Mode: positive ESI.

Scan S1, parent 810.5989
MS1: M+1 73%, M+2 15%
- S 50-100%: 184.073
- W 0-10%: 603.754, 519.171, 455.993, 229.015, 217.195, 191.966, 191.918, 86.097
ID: Lipid: PC 38:4 (C46H84NO8P, [M+H]+). Only the total of carbons and double bonds is known. Elutes at 218 s. Collision energy 35.
Peaks:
86.097 = C5H12N+
184.073 = C5H15NO4P+
217.195 = C16H25+

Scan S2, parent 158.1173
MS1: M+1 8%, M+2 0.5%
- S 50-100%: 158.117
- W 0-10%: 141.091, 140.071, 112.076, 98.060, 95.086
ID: C8H16NO2+; most likely C8H15NO2 as [M+H]+. No structure assigned. Elutes at 224 s. Collision energy 35.
Peaks:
95.086 = C7H11+ loss of CH5NO2
98.060 = C5H8NO+ loss of C3H8O
112.076 = C6H10NO+ loss of C2H6O
141.091 = C8H13O2+ loss of NH3
158.117 = C8H16NO2+ precursor
Ranked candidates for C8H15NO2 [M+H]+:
tranexamic acid, NCC1CCC(C(=O)O)CC1 0.44
other 0.56

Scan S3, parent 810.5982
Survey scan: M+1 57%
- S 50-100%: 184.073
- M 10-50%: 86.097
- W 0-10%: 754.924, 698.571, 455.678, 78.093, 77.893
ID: Lipid: PC 38:4 (C46H84NO8P, [M+H]+). Sum composition; the individual chains are not resolved. Elutes at 240 s. Collision energy 35.
Peaks:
86.097 = C5H12N+
184.073 = C5H15NO4P+

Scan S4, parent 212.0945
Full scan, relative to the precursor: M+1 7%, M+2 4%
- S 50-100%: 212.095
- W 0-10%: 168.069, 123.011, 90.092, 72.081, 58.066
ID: The ion is C7H18NO4S+. Class: Organic sulfonic acids and derivatives. Elutes at 262 s. Collision energy 35.
Peaks:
58.066 = C3H8N+
72.081 = C4H10N+
90.092 = C4H12NO+
123.011 = C3H7O3S+ loss of C4H11NO
168.069 = C5H14NO3S+ loss of C2H4O
212.095 = C7H18NO4S+ precursor

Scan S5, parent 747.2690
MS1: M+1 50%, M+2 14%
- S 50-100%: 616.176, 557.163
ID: No confident match or formula. Elutes at 282 s. Collision energy 35.

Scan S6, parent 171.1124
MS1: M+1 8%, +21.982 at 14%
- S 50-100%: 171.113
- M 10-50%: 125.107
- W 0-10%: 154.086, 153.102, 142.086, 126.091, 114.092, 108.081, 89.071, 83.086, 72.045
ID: The ion is C8H15N2O2+. Elutes at 288 s. Collision energy 35.
Peaks:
72.045 = C3H6NO+ loss of C5H9NO
83.086 = C6H11+ loss of C2H4N2O2
89.071 = C3H9N2O+ loss of C5H6O
108.081 = C7H10N+ loss of CH5NO2
114.092 = C6H12NO+ loss of C2H3NO
125.107 = C7H13N2+ loss of CH2O2
126.091 = C7H12NO+ loss of CH3NO
142.086 = C7H12NO2+ loss of CH3N
153.102 = C8H13N2O+ loss of H2O
154.086 = C8H12NO2+ loss of NH3
171.113 = C8H15N2O2+ precursor
Ranked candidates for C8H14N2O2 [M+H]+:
1,5-diazecane-2,6-dione, O=C1CCCCNC(=O)CCN1 0.10
other 0.90

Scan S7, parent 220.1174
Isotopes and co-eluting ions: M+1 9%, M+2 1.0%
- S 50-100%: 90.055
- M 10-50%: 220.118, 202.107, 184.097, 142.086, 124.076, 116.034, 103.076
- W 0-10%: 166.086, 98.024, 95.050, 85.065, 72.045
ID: C9H17NO5, seen as [M+H]+. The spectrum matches pantothenic acid, CC(C)(CO)C(O)C(=O)NCCC(=O)O (MSI level 2). Isomers are not excluded. Elutes at 243 s. Collision energy 35.
Peaks:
72.045 = C3H6NO+
85.065 = C5H9O+
90.055 = C3H8NO2+
95.050 = C6H7O+
98.024 = C4H4NO2+
103.076 = C5H11O2+ from *C(O)C(C)(C)CO
116.034 = C4H6NO3+ from *C(=O)NCCC(=O)O
124.076 = C7H10NO+ loss of C2H8O4
142.086 = C7H12NO2+ loss of C2H6O3
166.086 = C9H12NO2+ loss of 3 H2O
184.097 = C9H14NO3+ loss of 2 H2O
202.107 = C9H16NO4+ loss of H2O
220.118 = C9H18NO5+ precursor

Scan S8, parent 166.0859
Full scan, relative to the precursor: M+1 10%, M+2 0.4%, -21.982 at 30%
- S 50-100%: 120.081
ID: Neutral formula C9H11NO2 ([M+H]+); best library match Phenylalanine, SMILES NC(Cc1ccccc1)C(=O)O. Elutes at 259 s. Collision energy 35.
Peaks:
120.081 = C8H10N+ loss of CH2O2

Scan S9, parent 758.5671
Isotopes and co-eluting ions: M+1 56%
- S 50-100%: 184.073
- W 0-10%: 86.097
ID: phosphatidylcholine; PC 34:2; C42H80NO8P; [M+H]+. Elutes at 240 s. Collision energy 35.
Peaks:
86.097 = C5H12N+
184.073 = C5H15NO4P+

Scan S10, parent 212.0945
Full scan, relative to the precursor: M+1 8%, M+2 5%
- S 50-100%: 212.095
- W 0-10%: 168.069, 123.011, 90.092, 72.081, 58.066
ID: The ion is C7H18NO4S+. Elutes at 234 s. Collision energy 35.
Peaks:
58.066 = C3H8N+
72.081 = C4H10N+
90.092 = C4H12NO+
123.011 = C3H7O3S+ loss of C4H11NO
168.069 = C5H14NO3S+ loss of C2H4O
212.095 = C7H18NO4S+ precursor

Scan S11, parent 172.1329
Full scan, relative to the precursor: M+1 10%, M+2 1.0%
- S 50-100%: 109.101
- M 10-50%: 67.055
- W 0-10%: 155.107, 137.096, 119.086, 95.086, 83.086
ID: C9H18NO2+; most likely C9H14O2 as [M+NH4]+. No structure assigned. Elutes at 211 s. Collision energy 35.
Peaks:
67.055 = C5H7+
83.086 = C6H11+ loss of C3H7NO2
95.086 = C7H11+ loss of C2H7NO2
109.101 = C8H13+ loss of CH5NO2
119.086 = C9H11+ loss of 2 H2O + NH3
137.096 = C9H13O+ loss of H2O + NH3
155.107 = C9H15O2+ loss of NH3

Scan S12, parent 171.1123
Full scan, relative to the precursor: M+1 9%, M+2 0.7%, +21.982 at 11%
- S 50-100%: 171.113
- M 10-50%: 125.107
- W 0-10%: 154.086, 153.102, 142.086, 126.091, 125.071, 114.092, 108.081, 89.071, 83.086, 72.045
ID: The ion is C8H15N2O2+. Elutes at 265 s. Collision energy 35.
Peaks:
72.045 = C3H6NO+ loss of C5H9NO
83.086 = C6H11+ loss of C2H4N2O2
89.071 = C3H9N2O+ loss of C5H6O
108.081 = C7H10N+ loss of CH5NO2
114.092 = C6H12NO+ loss of C2H3NO
125.071 = C6H9N2O+ loss of C2H6O
125.107 = C7H13N2+ loss of CH2O2
126.091 = C7H12NO+ loss of CH3NO
142.086 = C7H12NO2+ loss of CH3N
153.102 = C8H13N2O+ loss of H2O
154.086 = C8H12NO2+ loss of NH3
171.113 = C8H15N2O2+ precursor
Ranked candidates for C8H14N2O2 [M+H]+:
1,5-diazecane-2,6-dione, O=C1CCCCNC(=O)CCN1 0.10
other 0.90

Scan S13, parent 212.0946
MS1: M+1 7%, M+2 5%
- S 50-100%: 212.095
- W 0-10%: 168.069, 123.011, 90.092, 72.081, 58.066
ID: The ion is C7H18NO4S+. Elutes at 210 s. Collision energy 35.
Peaks:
58.066 = C3H8N+
72.081 = C4H10N+
90.092 = C4H12NO+
123.011 = C3H7O3S+ loss of C4H11NO
168.069 = C5H14NO3S+ loss of C2H4O
212.095 = C7H18NO4S+ precursor

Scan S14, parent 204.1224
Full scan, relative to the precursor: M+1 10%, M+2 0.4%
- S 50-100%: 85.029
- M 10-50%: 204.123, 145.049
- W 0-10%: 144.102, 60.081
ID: The ion is C9H18NO4+. Elutes at 294 s. Collision energy 35.
Peaks:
60.081 = C3H10N+
85.029 = C4H5O2+
144.102 = C7H14NO2+ loss of C2H4O2
145.049 = C6H9O4+ loss of C3H9N
204.123 = C9H18NO4+ precursor

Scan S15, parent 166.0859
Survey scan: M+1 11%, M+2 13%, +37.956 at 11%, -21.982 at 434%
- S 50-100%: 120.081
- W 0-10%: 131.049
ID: C9H11NO2, seen as [M+H]+; assigned to Phenylalanine, NC(Cc1ccccc1)C(=O)O. Elutes at 281 s. Collision energy 35.
Peaks:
120.081 = C8H10N+ phenylalanine immonium
131.049 = C9H7O+ loss of H2O + NH3
Ranked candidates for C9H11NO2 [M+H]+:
Phenylalanine, NC(Cc1ccccc1)C(=O)O 0.94
other 0.06

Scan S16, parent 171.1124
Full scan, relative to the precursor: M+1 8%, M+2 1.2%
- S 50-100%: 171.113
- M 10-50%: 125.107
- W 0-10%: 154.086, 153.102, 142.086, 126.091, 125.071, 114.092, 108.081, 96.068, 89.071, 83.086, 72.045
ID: The ion is C8H15N2O2+. Elutes at 243 s. Collision energy 35.
Peaks:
72.045 = C3H6NO+ loss of C5H9NO
83.086 = C6H11+ loss of C2H4N2O2
89.071 = C3H9N2O+ loss of C5H6O
108.081 = C7H10N+ loss of CH5NO2
114.092 = C6H12NO+ loss of C2H3NO
125.071 = C6H9N2O+ loss of C2H6O
125.107 = C7H13N2+ loss of CH2O2
126.091 = C7H12NO+ loss of CH3NO
142.086 = C7H12NO2+ loss of CH3N
153.102 = C8H13N2O+ loss of H2O
154.086 = C8H12NO2+ loss of NH3
171.113 = C8H15N2O2+ precursor
Ranked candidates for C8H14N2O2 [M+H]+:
1,5-diazecane-2,6-dione, O=C1CCCCNC(=O)CCN1 0.10
other 0.90

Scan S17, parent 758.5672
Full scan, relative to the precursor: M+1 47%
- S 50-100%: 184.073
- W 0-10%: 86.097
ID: Fragments are those of a phosphatidylcholine. Mass fits PC 34:2, C42H80NO8P, as [M+H]+. Sum composition; the individual chains are not resolved. Elutes at 217 s. Collision energy 35.
Peaks:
86.097 = C5H12N+
184.073 = C5H15NO4P+

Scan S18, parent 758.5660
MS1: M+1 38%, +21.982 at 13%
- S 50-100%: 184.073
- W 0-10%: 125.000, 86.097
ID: Fragments are those of a phosphatidylcholine. Mass fits PC 34:2, C42H80NO8P, as [M+H]+. Only the total of carbons and double bonds is known. Elutes at 262 s. Collision energy 35.
Peaks:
86.097 = C5H12N+
125.000 = C2H6O4P+
184.073 = C5H15NO4P+

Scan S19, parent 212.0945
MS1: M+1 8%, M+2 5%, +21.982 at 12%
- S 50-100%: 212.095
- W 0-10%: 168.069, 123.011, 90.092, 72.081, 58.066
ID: The ion is C7H18NO4S+. Elutes at 285 s. Collision energy 35.
Peaks:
58.066 = C3H8N+
72.081 = C4H10N+
90.092 = C4H12NO+
123.011 = C3H7O3S+ loss of C4H11NO
168.069 = C5H14NO3S+ loss of C2H4O
212.095 = C7H18NO4S+ precursor

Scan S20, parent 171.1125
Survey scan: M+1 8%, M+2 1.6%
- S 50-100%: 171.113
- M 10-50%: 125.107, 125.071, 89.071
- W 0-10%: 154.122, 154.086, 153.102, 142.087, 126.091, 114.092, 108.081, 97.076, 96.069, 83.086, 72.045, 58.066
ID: The ion is C8H15N2O2+. Elutes at 221 s. Collision energy 35.
Peaks:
58.066 = C3H8N+
72.045 = C3H6NO+ loss of C5H9NO
83.086 = C6H11+ loss of C2H4N2O2
89.071 = C3H9N2O+ loss of C5H6O
97.076 = C5H9N2+ loss of C3H6O2
108.081 = C7H10N+ loss of CH5NO2
114.092 = C6H12NO+ loss of C2H3NO
125.071 = C6H9N2O+ loss of C2H6O
125.107 = C7H13N2+ loss of CH2O2
126.091 = C7H12NO+ loss of CH3NO
142.087 = C7H12NO2+ loss of CH3N
153.102 = C8H13N2O+ loss of H2O
154.086 = C8H12NO2+ loss of NH3
171.113 = C8H15N2O2+ precursor
Ranked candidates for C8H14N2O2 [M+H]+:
1,5-diazecane-2,6-dione, O=C1CCCCNC(=O)CCN1 0.10
other 0.90

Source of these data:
Source: Mus musculus
Mass spectrometer: Thermo Q Exactive Orbitrap
Preparation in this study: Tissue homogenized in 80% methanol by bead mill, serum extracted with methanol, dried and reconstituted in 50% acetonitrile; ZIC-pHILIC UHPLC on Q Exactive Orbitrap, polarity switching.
This injection: treatment: 13C-glucose infusion of dam for 3 hours; time: embryonic day 10; material: maternal serum; health: normal pregnancy (euglycemic); genotype: wild type dam
Study: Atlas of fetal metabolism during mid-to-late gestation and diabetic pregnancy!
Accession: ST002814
